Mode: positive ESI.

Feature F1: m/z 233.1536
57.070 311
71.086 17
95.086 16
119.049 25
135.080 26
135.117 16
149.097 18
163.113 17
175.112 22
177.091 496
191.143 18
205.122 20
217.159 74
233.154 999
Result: The ion is C15H21O2+. Estimated probability 1.00. It comes off at 4.0 min.
Peak assignments: 57.070 C4H9+; 119.049 C8H7O+; 135.080 C9H11O+; 175.112 C12H15O+; 177.091 C11H13O2+; 205.122 C13H17O2+; 233.154 C15H21O2+ precursor

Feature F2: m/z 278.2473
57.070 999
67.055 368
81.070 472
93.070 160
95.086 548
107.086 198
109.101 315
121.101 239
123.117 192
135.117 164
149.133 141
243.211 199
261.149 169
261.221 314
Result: The ion is C18H32NO+. Estimated probability 0.90. It comes off at 4.0 min.
Peak assignments: 57.070 C4H9+; 67.055 C5H7+; 81.070 C6H9+; 93.070 C7H9+; 95.086 C7H11+; 107.086 C8H11+; 109.101 C8H13+; 121.101 C9H13+; 123.117 C9H15+; 135.117 C10H15+; 149.133 C11H17+; 243.211 C18H27+; 261.221 C18H29O+

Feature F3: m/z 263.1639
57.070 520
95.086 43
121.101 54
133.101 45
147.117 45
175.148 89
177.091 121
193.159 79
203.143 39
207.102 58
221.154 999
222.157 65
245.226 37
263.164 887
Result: The ion is C16H23O3+. Estimated probability 0.99. It comes off at 4.0 min.
Peak assignments: 57.070 C4H9+; 95.086 C7H11+; 121.101 C9H13+; 133.101 C10H13+; 147.117 C11H15+; 175.148 C13H19+; 177.091 C11H13O2+; 193.159 C13H21O+; 207.102 C12H15O3+; 221.154 C14H21O2+; 263.164 C16H23O3+ precursor

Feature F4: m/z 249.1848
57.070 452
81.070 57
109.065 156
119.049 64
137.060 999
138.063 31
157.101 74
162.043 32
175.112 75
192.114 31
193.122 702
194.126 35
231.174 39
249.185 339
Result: The ion is C16H25O2+. Estimated probability 1.00. It comes off at 4.0 min.
Peak assignments: 57.070 C4H9+; 81.070 C6H9+; 109.065 C7H9O+; 119.049 C8H7O+; 137.060 C8H9O2+; 175.112 C12H15O+; 193.122 C12H17O2+; 249.185 C16H25O2+ precursor

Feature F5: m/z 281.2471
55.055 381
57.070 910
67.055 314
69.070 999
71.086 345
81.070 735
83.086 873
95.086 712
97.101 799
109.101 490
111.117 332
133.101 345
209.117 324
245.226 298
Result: The ion is C18H33O2+. Class: Fatty Acyls. Estimated probability 1.00. It comes off at 4.0 min.
Peak assignments: 55.055 C4H7+; 57.070 C4H9+; 67.055 C5H7+; 69.070 C5H9+; 71.086 C5H11+; 81.070 C6H9+; 83.086 C6H11+; 95.086 C7H11+; 97.101 C7H13+; 109.101 C8H13+; 111.117 C8H15+; 133.101 C10H13+; 245.226 C18H29+

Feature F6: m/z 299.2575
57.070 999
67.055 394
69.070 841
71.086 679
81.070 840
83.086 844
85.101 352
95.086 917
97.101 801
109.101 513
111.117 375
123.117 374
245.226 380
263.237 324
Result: The ion is C18H35O3+. Estimated probability 1.00. It comes off at 4.0 min.
Peak assignments: 57.070 C4H9+; 67.055 C5H7+; 69.070 C5H9+; 71.086 C5H11+; 81.070 C6H9+; 83.086 C6H11+; 85.101 C6H13+; 95.086 C7H11+; 97.101 C7H13+; 109.101 C8H13+; 111.117 C8H15+; 123.117 C9H15+; 245.226 C18H29+; 263.237 C18H31O+

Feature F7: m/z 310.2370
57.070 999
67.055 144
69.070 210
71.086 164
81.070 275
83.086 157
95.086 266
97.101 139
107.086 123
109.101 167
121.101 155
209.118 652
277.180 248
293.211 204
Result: The ion is C18H32NO3+. Estimated probability 0.99. It comes off at 4.1 min.
Peak assignments: 57.070 C4H9+; 67.055 C5H7+; 69.070 C5H9+; 71.086 C5H11+; 81.070 C6H9+; 83.086 C6H11+; 95.086 C7H11+; 97.101 C7H13+; 107.086 C8H11+; 109.101 C8H13+; 121.101 C9H13+; 209.118 C12H17O3+; 293.211 C18H29O3+

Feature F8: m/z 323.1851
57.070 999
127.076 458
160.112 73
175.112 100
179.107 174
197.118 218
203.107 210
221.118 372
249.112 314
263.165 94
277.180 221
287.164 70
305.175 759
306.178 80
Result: The ion is C18H27O5+. Estimated probability 1.00. It comes off at 4.1 min.
Peak assignments: 57.070 C4H9+; 127.076 C7H11O2+; 175.112 C12H15O+; 179.107 C11H15O2+; 197.118 C11H17O3+; 203.107 C13H15O2+; 221.118 C13H17O3+; 249.112 C14H17O4+; 263.165 C16H23O3+; 277.180 C17H25O3+; 287.164 C18H23O3+; 305.175 C18H25O4+

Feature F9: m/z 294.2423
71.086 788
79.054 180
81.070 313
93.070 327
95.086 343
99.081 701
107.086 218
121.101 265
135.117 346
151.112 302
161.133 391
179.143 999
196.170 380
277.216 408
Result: The ion is C18H32NO2+. Estimated probability 0.99. It comes off at 4.1 min.
Peak assignments: 71.086 C5H11+; 79.054 C6H7+; 81.070 C6H9+; 93.070 C7H9+; 95.086 C7H11+; 99.081 C6H11O+; 107.086 C8H11+; 121.101 C9H13+; 135.117 C10H15+; 151.112 C10H15O+; 161.133 C12H17+; 179.143 C12H19O+; 196.170 C12H22NO+; 277.216 C18H29O2+

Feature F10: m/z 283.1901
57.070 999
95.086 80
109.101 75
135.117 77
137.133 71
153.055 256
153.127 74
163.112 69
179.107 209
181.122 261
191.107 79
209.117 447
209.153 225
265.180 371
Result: Likely formula C16H26O4 ([M+H]+, ion C16H27O4+). Estimated probability 0.94. It comes off at 4.1 min.
Peak assignments: 57.070 C4H9+; 95.086 C7H11+; 109.101 C8H13+; 135.117 C10H15+; 137.133 C10H17+; 153.055 C8H9O3+; 153.127 C10H17O+; 163.112 C11H15O+; 179.107 C11H15O2+; 181.122 C11H17O2+; 209.117 C12H17O3+; 209.153 C13H21O2+; 265.180 C16H25O3+

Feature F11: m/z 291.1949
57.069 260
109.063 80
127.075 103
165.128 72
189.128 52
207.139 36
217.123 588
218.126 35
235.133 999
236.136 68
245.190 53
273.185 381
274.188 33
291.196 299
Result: The ion is C18H27O3+. Estimated probability 0.99. It comes off at 4.1 min.
Peak assignments: 57.069 C4H9+; 127.075 C7H11O2+; 165.128 C11H17O+; 189.128 C13H17O+; 217.123 C14H17O2+; 235.133 C14H19O3+; 245.190 C17H25O+; 273.185 C18H25O2+; 291.196 C18H27O3+ precursor

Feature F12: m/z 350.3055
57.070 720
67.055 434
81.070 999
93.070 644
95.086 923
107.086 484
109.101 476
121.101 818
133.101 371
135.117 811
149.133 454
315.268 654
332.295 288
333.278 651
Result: The ion is C22H40NO2+. Estimated probability 1.00. It comes off at 4.1 min.
Peak assignments: 57.070 C4H9+; 67.055 C5H7+; 81.070 C6H9+; 93.070 C7H9+; 95.086 C7H11+; 107.086 C8H11+; 109.101 C8H13+; 121.101 C9H13+; 133.101 C10H13+; 135.117 C10H15+; 149.133 C11H17+; 315.268 C22H35O+; 332.295 C22H38NO+; 333.278 C22H37O2+

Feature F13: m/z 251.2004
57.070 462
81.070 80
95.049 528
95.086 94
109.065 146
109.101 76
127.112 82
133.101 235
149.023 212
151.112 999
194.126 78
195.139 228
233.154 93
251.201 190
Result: The ion is C16H27O2+. Estimated probability 1.00. It comes off at 4.2 min.
Peak assignments: 57.070 C4H9+; 81.070 C6H9+; 95.049 C6H7O+; 95.086 C7H11+; 109.065 C7H9O+; 109.101 C8H13+; 127.112 C8H15O+; 133.101 C10H13+; 151.112 C10H15O+; 195.139 C12H19O2+; 251.201 C16H27O2+ precursor

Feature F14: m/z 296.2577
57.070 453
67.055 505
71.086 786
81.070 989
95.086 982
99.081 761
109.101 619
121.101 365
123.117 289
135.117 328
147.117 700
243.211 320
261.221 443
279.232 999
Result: The ion is C18H34NO2+. Estimated probability 0.99. It comes off at 4.2 min.
Peak assignments: 57.070 C4H9+; 67.055 C5H7+; 71.086 C5H11+; 81.070 C6H9+; 95.086 C7H11+; 99.081 C6H11O+; 109.101 C8H13+; 121.101 C9H13+; 123.117 C9H15+; 135.117 C10H15+; 147.117 C11H15+; 243.211 C18H27+; 261.221 C18H29O+; 279.232 C18H31O2+

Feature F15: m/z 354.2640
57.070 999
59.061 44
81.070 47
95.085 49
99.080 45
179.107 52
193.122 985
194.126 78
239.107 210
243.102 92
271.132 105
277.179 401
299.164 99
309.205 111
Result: Likely formula C20H32O4 ([M+NH4]+, ion C20H36NO4+). Estimated probability 0.97. It comes off at 4.3 min.
Peak assignments: 57.070 C4H9+; 81.070 C6H9+; 95.085 C7H11+; 99.080 C6H11O+; 179.107 C11H15O2+; 193.122 C12H17O2+; 277.179 C17H25O3+; 309.205 C18H29O4+

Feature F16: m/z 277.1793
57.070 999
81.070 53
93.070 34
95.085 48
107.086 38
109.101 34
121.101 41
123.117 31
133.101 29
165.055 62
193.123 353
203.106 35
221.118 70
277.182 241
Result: The ion is C17H25O3+. Estimated probability 1.00. It comes off at 4.3 min.
Peak assignments: 57.070 C4H9+; 81.070 C6H9+; 95.085 C7H11+; 121.101 C9H13+; 165.055 C9H9O3+; 193.123 C12H17O2+; 221.118 C13H17O3+; 277.182 C17H25O3+ precursor

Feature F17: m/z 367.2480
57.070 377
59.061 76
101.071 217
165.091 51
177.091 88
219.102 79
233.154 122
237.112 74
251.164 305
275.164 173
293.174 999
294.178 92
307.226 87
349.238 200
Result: The ion is C21H35O5+. Estimated probability 0.90. It comes off at 4.3 min.
Peak assignments: 57.070 C4H9+; 165.091 C10H13O2+; 177.091 C11H13O2+; 233.154 C15H21O2+; 237.112 C13H17O4+; 251.164 C15H23O3+; 293.174 C17H25O4+; 307.226 C19H31O3+; 349.238 C21H33O4+

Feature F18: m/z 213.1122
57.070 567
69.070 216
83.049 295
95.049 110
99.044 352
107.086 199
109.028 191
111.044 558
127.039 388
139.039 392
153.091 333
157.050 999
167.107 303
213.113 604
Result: The ion is C11H17O4+. Estimated probability 0.98. It comes off at 4.3 min.
Peak assignments: 57.070 C4H9+; 69.070 C5H9+; 83.049 C5H7O+; 95.049 C6H7O+; 99.044 C5H7O2+; 107.086 C8H11+; 109.028 C6H5O2+; 111.044 C6H7O2+; 127.039 C6H7O3+; 139.039 C7H7O3+; 153.091 C9H13O2+; 157.050 C7H9O4+; 167.107 C10H15O2+; 213.113 C11H17O4+ precursor

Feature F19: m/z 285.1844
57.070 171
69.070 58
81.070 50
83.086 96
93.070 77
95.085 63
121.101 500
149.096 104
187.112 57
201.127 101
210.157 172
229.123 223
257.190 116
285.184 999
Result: The ion is C19H25O2+. Estimated probability 0.99. It comes off at 4.3 min.
Peak assignments: 57.070 C4H9+; 69.070 C5H9+; 81.070 C6H9+; 83.086 C6H11+; 93.070 C7H9+; 95.085 C7H11+; 121.101 C9H13+; 149.096 C10H13O+; 187.112 C13H15O+; 201.127 C14H17O+; 229.123 C15H17O2+; 257.190 C18H25O+; 285.184 C19H25O2+ precursor

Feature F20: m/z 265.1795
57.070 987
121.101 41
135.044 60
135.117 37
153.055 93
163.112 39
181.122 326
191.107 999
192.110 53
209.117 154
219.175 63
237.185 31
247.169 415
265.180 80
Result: The ion is C16H25O3+. Estimated probability 0.99. It comes off at 4.3 min.
Peak assignments: 57.070 C4H9+; 121.101 C9H13+; 135.044 C8H7O2+; 153.055 C8H9O3+; 181.122 C11H17O2+; 191.107 C12H15O2+; 209.117 C12H17O3+; 219.175 C15H23O+; 247.169 C16H23O2+; 265.180 C16H25O3+ precursor

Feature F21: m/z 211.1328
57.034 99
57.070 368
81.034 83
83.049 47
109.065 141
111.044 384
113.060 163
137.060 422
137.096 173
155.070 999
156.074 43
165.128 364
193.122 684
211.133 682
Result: The ion is C12H19O3+. Estimated probability 1.00. It comes off at 4.4 min.
Peak assignments: 57.034 C3H5O+; 57.070 C4H9+; 81.034 C5H5O+; 83.049 C5H7O+; 109.065 C7H9O+; 111.044 C6H7O2+; 113.060 C6H9O2+; 137.060 C8H9O2+; 137.096 C9H13O+; 155.070 C8H11O3+; 165.128 C11H17O+; 193.122 C12H17O2+; 211.133 C12H19O3+ precursor

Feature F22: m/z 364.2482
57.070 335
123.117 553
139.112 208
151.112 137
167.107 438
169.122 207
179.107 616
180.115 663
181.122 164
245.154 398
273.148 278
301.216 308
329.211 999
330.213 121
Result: The ion is C21H34NO4+. Estimated probability 1.00. It comes off at 4.4 min.
Peak assignments: 57.070 C4H9+; 123.117 C9H15+; 139.112 C9H15O+; 151.112 C10H15O+; 167.107 C10H15O2+; 169.122 C10H17O2+; 179.107 C11H15O2+; 180.115 C11H16O2+•; 181.122 C11H17O2+; 245.154 C16H21O2+; 301.216 C20H29O2+; 329.211 C21H29O3+

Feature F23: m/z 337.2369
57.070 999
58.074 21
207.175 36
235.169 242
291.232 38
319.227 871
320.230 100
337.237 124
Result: The ion is C20H33O4+. Estimated probability 0.99. It comes off at 4.4 min.
Peak assignments: 57.070 C4H9+; 235.169 C15H23O2+; 319.227 C20H31O3+; 337.237 C20H33O4+ precursor

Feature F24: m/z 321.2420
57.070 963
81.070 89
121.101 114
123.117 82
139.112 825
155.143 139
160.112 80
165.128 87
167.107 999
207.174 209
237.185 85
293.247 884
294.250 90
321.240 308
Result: The ion is C20H33O3+. Estimated probability 0.99. It comes off at 4.4 min.
Peak assignments: 57.070 C4H9+; 81.070 C6H9+; 121.101 C9H13+; 123.117 C9H15+; 139.112 C9H15O+; 155.143 C10H19O+; 165.128 C11H17O+; 167.107 C10H15O2+; 207.174 C14H23O+; 237.185 C15H25O2+; 293.247 C19H33O2+; 321.240 C20H33O3+ precursor

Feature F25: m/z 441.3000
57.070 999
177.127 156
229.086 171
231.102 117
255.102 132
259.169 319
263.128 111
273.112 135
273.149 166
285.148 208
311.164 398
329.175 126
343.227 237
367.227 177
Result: Tentative composition C28H41O4+. Estimated probability 0.59. It comes off at 4.4 min.
Peak assignments: 57.070 C4H9+; 177.127 C12H17O+; 229.086 C14H13O3+; 231.102 C14H15O3+; 255.102 C16H15O3+; 259.169 C17H23O2+; 263.128 C15H19O4+; 273.112 C16H17O4+; 273.149 C17H21O3+; 285.148 C18H21O3+; 311.164 C20H23O3+; 329.175 C20H25O4+; 343.227 C22H31O3+; 367.227 C24H31O3+

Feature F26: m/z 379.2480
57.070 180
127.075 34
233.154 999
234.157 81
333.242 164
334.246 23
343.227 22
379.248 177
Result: Likely formula C22H34O5 ([M+H]+, ion C22H35O5+). Estimated probability 0.99. It comes off at 4.4 min.
Peak assignments: 57.070 C4H9+; 233.154 C15H21O2+; 333.242 C21H33O3+; 379.248 C22H35O5+ precursor

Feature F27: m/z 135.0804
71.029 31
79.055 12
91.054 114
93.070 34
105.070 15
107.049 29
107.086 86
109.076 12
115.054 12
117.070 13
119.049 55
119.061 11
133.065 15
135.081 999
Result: The ion is C9H11O+. Estimated probability 1.00. It comes off at 4.5 min.
Peak assignments: 79.055 C6H7+; 91.054 C7H7+; 93.070 C7H9+; 105.070 C8H9+; 107.049 C7H7O+; 107.086 C8H11+; 117.070 C9H9+; 119.049 C8H7O+; 135.081 C9H11O+ precursor

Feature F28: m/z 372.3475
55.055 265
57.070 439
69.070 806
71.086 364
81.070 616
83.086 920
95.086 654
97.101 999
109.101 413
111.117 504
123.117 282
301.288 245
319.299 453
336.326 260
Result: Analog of FA 22:1 amide; mass difference +34.0055, +H2O2. Formula C22H45NO3, [M+H]+. The link is tentative. It comes off at 4.5 min.
Peak assignments: 55.055 C4H7+; 57.070 C4H9+; 69.070 C5H9+; 71.086 C5H11+; 81.070 C6H9+; 83.086 C6H11+; 95.086 C7H11+; 97.101 C7H13+; 109.101 C8H13+; 111.117 C8H15+; 123.117 C9H15+

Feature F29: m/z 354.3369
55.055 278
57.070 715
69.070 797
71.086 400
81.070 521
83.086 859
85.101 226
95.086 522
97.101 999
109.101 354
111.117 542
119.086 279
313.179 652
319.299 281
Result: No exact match. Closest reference: FA 22:1 amide ([M+H]+ 338.3417), shifted by +15.9949 (+O). Formula C22H43NO2, [M+H]+. The formula is firmer than the structure. It comes off at 4.5 min.
Peak assignments: 55.055 C4H7+; 57.070 C4H9+; 69.070 C5H9+; 71.086 C5H11+; 81.070 C6H9+; 83.086 C6H11+; 85.101 C6H13+; 95.086 C7H11+; 97.101 C7H13+; 109.101 C8H13+; 111.117 C8H15+; 319.299 C22H39O+

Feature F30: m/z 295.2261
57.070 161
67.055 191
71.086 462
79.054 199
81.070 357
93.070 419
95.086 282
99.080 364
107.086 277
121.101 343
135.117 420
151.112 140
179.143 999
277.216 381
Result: [M+H]+ of FA 18:3;O, C18H30O3; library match, given at the level the spectrum supports. Only the carbons, unsaturation and extra oxygens of the chain are known. Compound class: fatty acid. It comes off at 4.5 min.
Peak assignments: 67.055 C5H7+; 71.086 C5H11+; 79.054 C6H7+; 81.070 C6H9+; 93.070 C7H9+; 95.086 C7H11+; 99.080 C6H11O+; 107.086 C8H11+; 121.101 C9H13+; 135.117 C10H15+; 151.112 C10H15O+; 179.143 C12H19O+; 277.216 C18H29O2+

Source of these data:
Source given for the study: environmental samples
Mass spectrometer: Q Exactive
Preparation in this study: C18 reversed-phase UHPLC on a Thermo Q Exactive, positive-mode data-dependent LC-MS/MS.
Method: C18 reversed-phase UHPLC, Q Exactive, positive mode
Project: EMP 500 Metabolomics
Accession: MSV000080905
